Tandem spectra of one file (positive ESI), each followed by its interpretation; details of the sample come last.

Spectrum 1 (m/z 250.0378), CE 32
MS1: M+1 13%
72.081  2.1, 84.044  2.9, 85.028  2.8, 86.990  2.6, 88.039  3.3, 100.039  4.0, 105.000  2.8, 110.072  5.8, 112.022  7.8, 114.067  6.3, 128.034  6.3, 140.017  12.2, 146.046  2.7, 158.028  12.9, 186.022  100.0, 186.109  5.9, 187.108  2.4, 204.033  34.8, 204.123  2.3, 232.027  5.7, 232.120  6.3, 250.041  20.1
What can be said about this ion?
Peaks explained: 204.033 C7H10NO4S+, 186.022 C7H8NO3S+, 158.028 C6H8NO2S+, 140.017 C6H6NOS+. Level 3: related to the [M+H]+ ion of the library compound, O=C(O)CCC(NC(CS)C(=O)O)C(=O)O, with -H2 (-2.0157 Da). That gives C8H11NO6S ([M+H]+). The link is tentative. Eluted at 1.3 min.

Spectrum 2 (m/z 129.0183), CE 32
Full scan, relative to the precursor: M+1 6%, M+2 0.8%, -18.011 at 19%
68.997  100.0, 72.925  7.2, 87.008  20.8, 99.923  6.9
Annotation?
Fragments: 87.008 C3H3O3+, 68.997 C3HO2+. Composition C5H5O4+; not identified further. May be an in-source fragment. Estimated probability 0.98. Eluted at 1.3 min.

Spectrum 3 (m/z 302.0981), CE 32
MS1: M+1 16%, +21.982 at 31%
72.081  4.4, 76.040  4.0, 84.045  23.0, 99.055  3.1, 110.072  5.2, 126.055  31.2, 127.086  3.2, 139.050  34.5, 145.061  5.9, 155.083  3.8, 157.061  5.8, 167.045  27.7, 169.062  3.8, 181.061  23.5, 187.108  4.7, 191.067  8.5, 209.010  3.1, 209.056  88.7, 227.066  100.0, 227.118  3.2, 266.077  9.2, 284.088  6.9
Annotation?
Peaks explained: 227.066 C9H11N2O5+, 209.056 C9H9N2O4+. Composition C11H16N3O7+; not identified further. Estimated probability 0.99. Eluted at 1.3 min.

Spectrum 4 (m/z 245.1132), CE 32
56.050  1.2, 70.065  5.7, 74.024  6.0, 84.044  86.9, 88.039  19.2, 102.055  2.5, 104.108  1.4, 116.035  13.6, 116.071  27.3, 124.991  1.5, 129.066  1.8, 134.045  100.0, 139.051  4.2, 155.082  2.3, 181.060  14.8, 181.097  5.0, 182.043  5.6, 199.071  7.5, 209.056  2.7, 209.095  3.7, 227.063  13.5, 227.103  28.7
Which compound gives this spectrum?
Fragments: 227.103 C10H15N2O4+, 134.045 C4H8NO4+, 116.071 C5H10NO2+, 84.044 C4H6NO+. Ion C10H17N2O5+, likely [M+H]+ of C10H16N2O5; structure open. Estimated probability 0.97. Eluted at 1.3 min.
Chance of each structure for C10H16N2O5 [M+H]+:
Glu-Pro, NC(CCC(=O)O)C(=O)N1CCCC1C(=O)O 18%
something else 82%

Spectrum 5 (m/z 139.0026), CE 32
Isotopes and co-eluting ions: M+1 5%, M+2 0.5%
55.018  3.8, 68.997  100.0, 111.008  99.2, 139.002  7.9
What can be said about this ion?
Main product ions: 111.008 C5H3O3+, 68.997 C3HO2+. Composition C6H3O4+; not identified further. Estimated probability 1.00. Eluted at 1.3 min.
Chance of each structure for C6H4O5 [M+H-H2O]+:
2-hydroxy-6-oxopyran-4-carboxylic acid, O=C(O)c1cc(O)oc(=O)c1 5%
4-hydroxy-6-oxopyran-3-carboxylic acid, O=C(O)c1coc(=O)cc1O 5%
4-hydroxy-6-oxopyran-2-carboxylic acid, O=C(O)c1cc(O)cc(=O)o1 4%
something else 86%

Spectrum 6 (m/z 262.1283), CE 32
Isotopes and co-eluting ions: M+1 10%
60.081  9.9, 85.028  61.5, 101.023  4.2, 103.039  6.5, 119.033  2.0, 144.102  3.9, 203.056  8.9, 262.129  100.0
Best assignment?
[M+H]+ of CAR 4:1;O2, C11H19NO6; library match, given at the level the spectrum supports. Eluted at 1.3 min.

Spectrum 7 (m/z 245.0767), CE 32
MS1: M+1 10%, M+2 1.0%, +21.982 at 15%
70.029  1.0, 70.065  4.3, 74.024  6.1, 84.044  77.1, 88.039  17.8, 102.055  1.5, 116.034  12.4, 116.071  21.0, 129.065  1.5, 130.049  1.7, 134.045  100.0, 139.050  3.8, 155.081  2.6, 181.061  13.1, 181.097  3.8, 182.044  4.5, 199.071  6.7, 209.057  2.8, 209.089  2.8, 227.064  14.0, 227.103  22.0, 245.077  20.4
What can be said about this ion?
Fragments: 181.061 C8H9N2O3+, 134.045 C4H8NO4+, 116.071 C5H10NO2+, 116.034 C4H6NO3+, 88.039 C3H6NO2+, 84.044 C4H6NO+. Composition C9H13N2O6+; not identified further. Estimated probability 1.00. Eluted at 1.3 min.

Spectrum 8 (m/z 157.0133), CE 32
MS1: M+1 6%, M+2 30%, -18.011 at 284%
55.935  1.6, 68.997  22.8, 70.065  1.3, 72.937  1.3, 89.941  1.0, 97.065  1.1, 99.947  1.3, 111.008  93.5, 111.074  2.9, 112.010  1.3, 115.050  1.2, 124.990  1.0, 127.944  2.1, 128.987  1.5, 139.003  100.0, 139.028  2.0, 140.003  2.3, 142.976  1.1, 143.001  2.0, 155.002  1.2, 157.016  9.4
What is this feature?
Losses: CH2O2 (formic acid (or H2O + CO)) to 111.008. [M+H-H2O]+, C6H6O6, O=C(O)C=C(CC(=O)O)C(=O)O, Aconitic acid [level 2]. Eluted at 1.3 min.

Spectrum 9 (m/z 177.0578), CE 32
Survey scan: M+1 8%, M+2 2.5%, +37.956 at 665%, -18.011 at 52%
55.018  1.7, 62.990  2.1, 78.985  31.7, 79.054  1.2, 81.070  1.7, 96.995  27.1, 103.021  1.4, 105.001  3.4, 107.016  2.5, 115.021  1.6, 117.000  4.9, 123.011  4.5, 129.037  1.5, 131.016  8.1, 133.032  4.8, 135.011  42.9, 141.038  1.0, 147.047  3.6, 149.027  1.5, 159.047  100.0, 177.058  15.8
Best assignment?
Fragment formulas: 159.047 C7H11O2S+, 135.011 C4H7O3S+, 96.995 CH5O3S+, 78.985 CH3O2S+. Best ion formula, uncertain: C7H13O3S+. Estimated probability 0.83. Eluted at 1.3 min.

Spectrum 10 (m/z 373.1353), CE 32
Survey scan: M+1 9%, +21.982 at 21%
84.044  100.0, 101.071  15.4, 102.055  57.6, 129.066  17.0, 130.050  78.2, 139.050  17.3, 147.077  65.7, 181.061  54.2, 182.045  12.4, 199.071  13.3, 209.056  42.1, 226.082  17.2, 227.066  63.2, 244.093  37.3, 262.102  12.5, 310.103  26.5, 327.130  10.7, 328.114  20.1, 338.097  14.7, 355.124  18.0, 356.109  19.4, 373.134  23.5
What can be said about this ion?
Fragment formulas: 130.050 C5H8NO3+, 84.044 C4H6NO+. Ion C14H21N4O8+, likely [M+H]+ of C14H20N4O8; structure open. Estimated probability 0.86. Eluted at 1.3 min.
Chance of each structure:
NC(=O)CCC(NC(=O)C(CC(=O)O)NC(=O)C1CCC(=O)N1)C(=O)O as [M+H]+ (in silico) 8%
Glu-Asp-Gln, NC(=O)CCC(NC(=O)C(CC(=O)O)NC(=O)C(N)CCC(=O)O)C(=O)O as [M+H-H2O]+ 6%
something else 86%

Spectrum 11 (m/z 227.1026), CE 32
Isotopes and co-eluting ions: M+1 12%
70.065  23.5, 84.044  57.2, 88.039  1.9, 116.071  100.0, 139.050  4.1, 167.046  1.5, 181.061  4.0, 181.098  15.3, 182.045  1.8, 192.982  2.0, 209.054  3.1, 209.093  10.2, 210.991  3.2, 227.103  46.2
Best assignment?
Neutral losses: H2O (water) to 209.093, CH2O2 (formic acid (or H2O + CO)) to 181.098. Characteristic ions: 70.065 pyrrolinium (proline/pyrrolidine immonium). Neutral formula C10H14N2O4 ([M+H]+); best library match PyroGlu-Pro, SMILES O=C1CCC(C(=O)N2CCCC2C(=O)O)N1. Eluted at 1.3 min.

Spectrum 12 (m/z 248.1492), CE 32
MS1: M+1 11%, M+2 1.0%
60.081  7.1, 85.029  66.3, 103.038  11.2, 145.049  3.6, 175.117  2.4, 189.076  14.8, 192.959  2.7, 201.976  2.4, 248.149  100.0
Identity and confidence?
Peaks explained: 189.076 C8H13O5+, 85.029 C4H5O2+. CAR 4:0;O, C11H21NO5, [M+H]+; acylcarnitine by its class-specific fragments. Eluted at 1.4 min.

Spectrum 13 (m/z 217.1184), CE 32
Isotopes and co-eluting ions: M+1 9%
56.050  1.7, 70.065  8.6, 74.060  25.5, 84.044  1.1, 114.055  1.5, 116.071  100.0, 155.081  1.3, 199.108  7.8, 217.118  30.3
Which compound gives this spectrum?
Marker ions: 70.065 pyrrolinium (proline/pyrrolidine immonium). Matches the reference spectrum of H-thr-pro-oh. Formula C9H16N2O4, ion [M+H]+, structure OC(=O)C1CCCN1C(=O)C(N)C(C)O. Eluted at 1.4 min.

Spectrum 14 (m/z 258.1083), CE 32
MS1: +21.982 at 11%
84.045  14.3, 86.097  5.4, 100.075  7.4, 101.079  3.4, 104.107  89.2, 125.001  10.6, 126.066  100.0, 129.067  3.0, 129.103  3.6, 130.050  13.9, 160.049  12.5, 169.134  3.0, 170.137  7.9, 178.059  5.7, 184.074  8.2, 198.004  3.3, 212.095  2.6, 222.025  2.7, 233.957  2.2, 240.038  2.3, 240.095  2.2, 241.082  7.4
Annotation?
Main product ions: 241.082 C10H13N2O5+, 130.050 C5H8NO3+, 126.066 C5H8N3O+, 100.075 C5H10NO+, 86.097 C5H12N+, 84.045 C4H6NO+. Best ion formula, uncertain: C10H16N3O5+. Estimated probability 0.87. Eluted at 1.4 min.

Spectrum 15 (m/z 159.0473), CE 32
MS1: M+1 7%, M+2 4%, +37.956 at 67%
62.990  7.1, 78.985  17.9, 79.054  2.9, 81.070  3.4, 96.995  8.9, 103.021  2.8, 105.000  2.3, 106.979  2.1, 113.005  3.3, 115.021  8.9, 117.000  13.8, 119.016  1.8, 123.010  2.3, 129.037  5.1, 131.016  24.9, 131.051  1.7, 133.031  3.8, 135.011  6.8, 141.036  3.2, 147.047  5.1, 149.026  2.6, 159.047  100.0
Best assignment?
Best ion formula, uncertain: C7H11O2S+. Another ion of the same compound would help confirm this. Estimated probability 0.82. Eluted at 1.4 min.

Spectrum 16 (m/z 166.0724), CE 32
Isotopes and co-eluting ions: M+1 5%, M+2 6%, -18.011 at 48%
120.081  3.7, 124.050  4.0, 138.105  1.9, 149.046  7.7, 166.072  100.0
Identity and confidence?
Fragments: 149.046 C6H5N4O+, 124.050 C5H6N3O+. Ion C6H8N5O+, likely [M+H]+ of C6H7N5O; structure open. Estimated probability 0.99. Eluted at 1.4 min.
Chance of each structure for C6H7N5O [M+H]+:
7-MeG, Cn1cnc2nc(N)nc(O)c21 33%
9-Methylguanine, Cn1cnc2c(O)nc(N)nc21 11%
something else 56%

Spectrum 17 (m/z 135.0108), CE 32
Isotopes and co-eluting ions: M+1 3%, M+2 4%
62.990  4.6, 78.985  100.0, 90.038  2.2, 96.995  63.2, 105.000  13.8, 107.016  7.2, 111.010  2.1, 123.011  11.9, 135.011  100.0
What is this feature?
Assigned ions: 105.000 C3H5O2S+, 96.995 CH5O3S+, 78.985 CH3O2S+. Best ion formula, uncertain: C4H7O3S+. Estimated probability 0.57. Eluted at 1.4 min.

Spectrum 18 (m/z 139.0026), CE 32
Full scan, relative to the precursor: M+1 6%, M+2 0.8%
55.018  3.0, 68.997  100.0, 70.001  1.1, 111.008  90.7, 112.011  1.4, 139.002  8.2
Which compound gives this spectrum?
Main product ions: 111.008 C5H3O3+, 68.997 C3HO2+. Composition C6H3O4+; not identified further. Estimated probability 1.00. Eluted at 1.4 min.
Chance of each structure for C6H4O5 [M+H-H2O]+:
2-hydroxy-6-oxopyran-4-carboxylic acid, O=C(O)c1cc(O)oc(=O)c1 5%
4-hydroxy-6-oxopyran-3-carboxylic acid, O=C(O)c1coc(=O)cc1O 5%
4-hydroxy-6-oxopyran-2-carboxylic acid, O=C(O)c1cc(O)cc(=O)o1 4%
something else 86%

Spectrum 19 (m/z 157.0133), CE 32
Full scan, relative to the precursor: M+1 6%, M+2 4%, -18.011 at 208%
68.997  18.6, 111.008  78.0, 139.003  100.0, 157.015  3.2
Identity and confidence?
Main product ions: 111.008 C5H3O3+, 68.997 C3HO2+. Ion C6H5O5+, likely [M+H]+ of C6H4O5; structure open. Estimated probability 0.92. Eluted at 1.4 min.
Chance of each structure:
2-hydroxy-6-oxopyran-4-carboxylic acid, O=C(O)c1cc(O)oc(=O)c1 as [M+H]+ 10%
Citric acid, O=C(O)CC(O)(CC(=O)O)C(=O)O as [M+H-2H2O]+ 8%
4-hydroxy-6-oxopyran-3-carboxylic acid, O=C(O)c1coc(=O)cc1O as [M+H]+ 7%
something else 75%

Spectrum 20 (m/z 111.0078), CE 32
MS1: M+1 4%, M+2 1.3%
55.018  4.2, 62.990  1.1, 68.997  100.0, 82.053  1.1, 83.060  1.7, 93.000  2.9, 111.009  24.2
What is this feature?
Fragments: 68.997 C3HO2+, 55.018 C3H3O+. Composition C5H3O3+; not identified further. Estimated probability 0.96. Eluted at 1.4 min.

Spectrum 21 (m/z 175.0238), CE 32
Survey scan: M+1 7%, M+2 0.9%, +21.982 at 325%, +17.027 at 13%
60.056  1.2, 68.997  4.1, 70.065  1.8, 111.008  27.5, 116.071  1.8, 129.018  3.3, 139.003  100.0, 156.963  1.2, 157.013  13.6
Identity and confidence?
Fragment formulas: 157.013 C6H5O5+, 111.008 C5H3O3+, 68.997 C3HO2+. Ion C6H7O6+, likely [M+H]+ of C6H6O6; structure open. Estimated probability 0.99. Eluted at 1.4 min.
Chance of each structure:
Aconitic acid, O=C(O)C=C(CC(=O)O)C(=O)O as [M+H]+ 44%
3,4-dihydroxyhexa-2,4-dienedioic acid, O=C(O)C=C(O)C(O)=CC(=O)O as [M+H]+ 18%
Citric acid, O=C(O)CC(O)(CC(=O)O)C(=O)O as [M+H-H2O]+ 15%
4,5,6-trihydroxycyclohexane-1,2,3-trione, O=C1C(=O)C(O)C(O)C(O)C1=O as [M+H]+ 4%
something else 19%

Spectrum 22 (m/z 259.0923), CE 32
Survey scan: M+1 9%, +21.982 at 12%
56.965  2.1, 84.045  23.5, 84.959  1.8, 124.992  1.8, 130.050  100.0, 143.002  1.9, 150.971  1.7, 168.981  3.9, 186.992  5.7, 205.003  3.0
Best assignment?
Main product ions: 130.050 C5H8NO3+, 84.045 C4H6NO+. Composition C10H15N2O6+; not identified further. Estimated probability 1.00. Eluted at 1.4 min.

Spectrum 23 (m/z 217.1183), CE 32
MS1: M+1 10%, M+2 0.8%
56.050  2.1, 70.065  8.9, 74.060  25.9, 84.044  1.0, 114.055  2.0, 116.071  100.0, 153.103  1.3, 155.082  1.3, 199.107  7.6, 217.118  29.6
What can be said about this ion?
Main product ions: 199.107 C9H15N2O3+, 116.071 C5H10NO2+, 114.055 C5H8NO2+, 74.060 C3H8NO+, 70.065 C4H8N+, 56.050 C3H6N+. H-thr-pro-oh, C9H16N2O4, [M+H]+, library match (level 2). SMILES CC(O)C(N)C(=O)N1CCCC1C(=O)O. Eluted at 1.4 min.

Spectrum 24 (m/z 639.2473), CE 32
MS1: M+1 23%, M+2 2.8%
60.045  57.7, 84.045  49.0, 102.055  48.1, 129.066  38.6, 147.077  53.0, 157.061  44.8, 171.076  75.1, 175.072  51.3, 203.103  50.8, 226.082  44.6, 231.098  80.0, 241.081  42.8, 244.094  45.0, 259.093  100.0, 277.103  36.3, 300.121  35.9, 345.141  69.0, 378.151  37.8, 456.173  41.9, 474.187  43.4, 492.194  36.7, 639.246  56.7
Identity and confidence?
Ion C23H39N6O15+, likely [M+H]+ of C23H38N6O15; structure open. Estimated probability 0.93. Eluted at 1.4 min.
Chance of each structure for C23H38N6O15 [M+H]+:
CC(O)C(NC(=O)C(CO)NC(=O)C(CO)NC(=O)C(N)CO)C(=O)NC(CCC(=O)O)C(=O)NC(CCC(=O)O)C(=O)O (in silico) 13%
something else 87%

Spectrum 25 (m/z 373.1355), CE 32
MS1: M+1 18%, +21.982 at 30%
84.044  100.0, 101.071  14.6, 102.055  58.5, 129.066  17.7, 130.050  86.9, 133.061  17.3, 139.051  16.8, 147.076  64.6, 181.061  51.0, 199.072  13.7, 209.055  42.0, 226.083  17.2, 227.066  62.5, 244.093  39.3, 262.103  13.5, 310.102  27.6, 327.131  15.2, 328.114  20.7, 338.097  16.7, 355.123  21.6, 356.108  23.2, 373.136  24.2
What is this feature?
Main product ions: 147.076 C5H11N2O3+, 130.050 C5H8NO3+, 84.044 C4H6NO+. Ion C14H21N4O8+, likely [M+H]+ of C14H20N4O8; structure open. Estimated probability 0.86. Eluted at 1.4 min.
Chance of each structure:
NC(=O)CCC(NC(=O)C(CC(=O)O)NC(=O)C1CCC(=O)N1)C(=O)O as [M+H]+ (in silico) 8%
Glu-Asp-Gln, NC(=O)CCC(NC(=O)C(CC(=O)O)NC(=O)C(N)CCC(=O)O)C(=O)O as [M+H-H2O]+ 6%
something else 86%

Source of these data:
Source: Homo sapiens
MS platform: Thermo Q Exactive HF-X Orbitrap
Run details: birth outcome: Live birth; clinical group: normal semen quality; material: seminal plasma; chromatography: Reversed phase; Acquity UPLC HSS T3 C18 (100 x 2.1mm, 1.8um)
Title: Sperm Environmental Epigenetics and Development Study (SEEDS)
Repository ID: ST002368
